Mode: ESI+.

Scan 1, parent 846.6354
87.0956:6
125.0006:4 [C2H6O4P+]
146.9956:5
175.1482:5 [C13H19+]
184.0739:100
185.0794:16
186.0795:6
187.1585:6
221.1086:5
243.9270:7
273.0926:4
299.0564:4
307.2584:6
315.3025:5
343.1365:4
349.1817:4
355.0652:5
369.1465:7 [C18H26O6P+]
383.1588:9
491.3372:5
515.2517:4
621.5033:5
631.3268:7
643.5997:4 [C43H79O3+]
663.5913:6
665.5848:4
786.5403:6
787.5439:7
790.5795:9
844.6204:8
846.6407:19 [C50H89NO7P+ precursor]
Which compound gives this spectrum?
ether phosphatidylcholine; PC O-42:7; C50H88NO7P; [M+H]+. Only the total of carbons and double bonds is known. RT = 10.5 min

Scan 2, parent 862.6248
264.2688:82 [C18H34N+]
265.2729:13
282.2778:13 [C18H36NO+]
490.4984:5 [C33H64NO+]
502.5002:20
503.5052:5
520.5087:100 [C34H66NO2+]
521.5110:39
522.5149:4
844.6130:18 [C46H86NO12+ (H2O lost)]
845.6196:8
846.6216:5
Best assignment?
Lipid Hex2Cer 18:1;O2/16:0 (C46H87NO13, [M+H]+), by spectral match. (dihexosylceramide). RT = 10.5 min

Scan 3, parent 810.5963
146.9830:8 [C4H4O4P+]
184.0734:100
185.0767:7
207.9983:5
625.5131:4
627.5325:5 [C41H71O4+]
749.5032:6
751.5253:4 [C43H76O8P+ (C3H9N lost)]
808.5806:13
810.5928:15 [C46H85NO8P+ precursor]
Which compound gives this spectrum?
Likely formula C46H84NO8P ([M+H]+, ion C46H85NO8P+). Class: Glycerophospholipids. RT = 10.8 min

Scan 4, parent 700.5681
109.1038:4
184.0741:44
252.2670:11
264.2692:100 [C18H34N+]
265.2707:22
266.2856:7
279.2685:6 [C19H35O+]
282.2794:15 [C18H36NO+]
283.2845:5
337.2754:35 [C24H35N+•]
338.2749:8
339.2892:33 [C21H39O3+]
340.2931:5
364.2620:12 [C25H34NO+]
502.5016:8
520.5109:11
521.5123:6
561.5272:5
682.5636:6
683.5725:5
Which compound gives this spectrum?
Fragments are those of a hexosylceramide. Mass fits HexCer 18:1;O2/16:0, C40H77NO8, as [M+H]+. RT = 11.0 min

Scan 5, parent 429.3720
107.0900:8
137.0574:9
137.0994:10
139.0802:7
149.0937:17
160.1198:9
163.1109:6 [C11H15O+]
165.0515:9
165.0909:100 [C10H13O2+]
166.0902:6
166.1054:7
167.0694:20
175.0756:6 [C11H11O2+]
175.1121:12 [C12H15O+]
177.0920:35
178.1119:7
178.9834:6
179.0663:7
184.0690:7
186.1406:9
191.1060:18 [C12H15O2+]
205.1202:24
206.1588:8
209.1577:7
219.1334:8
229.1606:13
246.1938:6
251.1345:6
255.1617:7
261.1868:9
303.2343:10
317.2416:7
324.3774:6
389.3865:7
411.3963:8
429.3682:16 [C29H49O2+ precursor]
What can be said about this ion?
The ion is C29H49O2+. RT = 11.0 min

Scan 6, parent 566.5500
236.2351:15
252.2692:20 [C17H34N+]
264.2697:100
265.2724:31
282.2794:49 [C18H36NO+]
283.2866:6
310.3110:18 [C20H40NO+]
311.3106:9
327.3364:8
519.4522:4
What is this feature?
[M+H]+ of Cer 18:1;O2/18:0, C36H71NO3 (rule-based lipid annotation). RT = 11.0 min

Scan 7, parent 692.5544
86.0991:11
184.0734:100
185.0771:15
186.0757:7
195.0972:10
220.1371:7
300.1800:8
339.2794:9
339.3054:6 [C25H39+]
360.2023:7
361.1493:7
364.2955:10
405.2979:5
407.2335:6
407.3518:7
435.2768:8
544.4823:7
551.4948:7
560.3061:7
603.4771:6
681.9634:5
689.4555:7
689.5550:6
690.3322:7
690.4307:11
692.5626:16 [C38H79NO7P+ precursor]
Best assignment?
ether phosphatidylcholine; PC O-30:0; C38H78NO7P; [M+H]+. RT = 11.2 min

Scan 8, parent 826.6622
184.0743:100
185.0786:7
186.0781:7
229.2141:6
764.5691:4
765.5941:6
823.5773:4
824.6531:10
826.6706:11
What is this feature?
Lipid: PC O-40:3 (C48H92NO7P, [M+H]+). RT = 11.2 min

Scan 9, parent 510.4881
95.0831:5
97.0979:4
123.1176:7 [C9H15+]
141.0983:5
226.2355:6
236.2374:61 [C16H30N+]
237.2430:26
239.2309:5
250.2484:7
252.2712:12
253.2767:5
256.2639:6 [C16H34NO+]
264.2683:100 [C18H34N+]
265.2690:22
266.2675:5
282.2769:10
283.2679:9
347.2572:5
392.2189:5
What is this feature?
Fragments are those of a ceramide. Mass fits Cer 32:1;O2, C32H63NO3, as [M+H]+. RT = 11.3 min

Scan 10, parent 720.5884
164.0127:4
184.0730:100
185.0777:11
265.2513:6 [C18H33O+]
577.5168:18 [C37H69O4+]
578.5303:7
681.4747:6
718.5701:8
720.5943:7 [C40H83NO7P+ precursor]
What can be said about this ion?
Lipid: PC O-32:0 (C40H82NO7P, [M+H]+). RT = 11.7 min

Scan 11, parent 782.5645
146.9827:35
164.9948:11
184.0735:100
339.2869:4 [C19H40NaO3+]
361.2697:7 [C21H38NaO3+]
363.2784:4
389.2998:4
418.2943:4 [C25H40NO4+]
575.5031:6 [C37H67O4+]
577.5234:9
599.5049:35 [C39H67O4+]
600.5006:9
601.5023:8
721.4758:8
722.4823:4
723.4962:38
724.5008:13
725.4916:5
780.5460:24
782.5632:62 [C42H82NNaO8P+ precursor]
Identity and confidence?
The ion is C42H82NNaO8P+. Class: Glycerophospholipids. RT = 12.0 min

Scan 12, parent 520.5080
203.1432:6 [C14H19O+]
230.2001:4
249.1462:6
252.2729:5
256.2668:5
264.2681:100 [C18H34N+]
265.2719:24
270.3185:5
274.1823:5
275.1658:6
282.2791:17 [C18H36NO+]
283.2791:9
294.1714:4
319.1815:4
361.2055:5
483.2597:5
What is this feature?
Head-group and chain ions give ceramide: Cer 18:1;O2/16:0, C34H67NO3, [M+H-H2O]+. RT = 12.5 min

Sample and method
Organism: Homo sapiens
Acquired on: maXis
This injection: material: sputum; extract: ethyl acetate and methanol; method: Bruker maXis Impact II, C18 reversed-phase LC-MS/MS; clinical group: cystic fibrosis
Title: Longitudinal CF Sputum Samples
Keywords: Cystic Fibrosis
Accession: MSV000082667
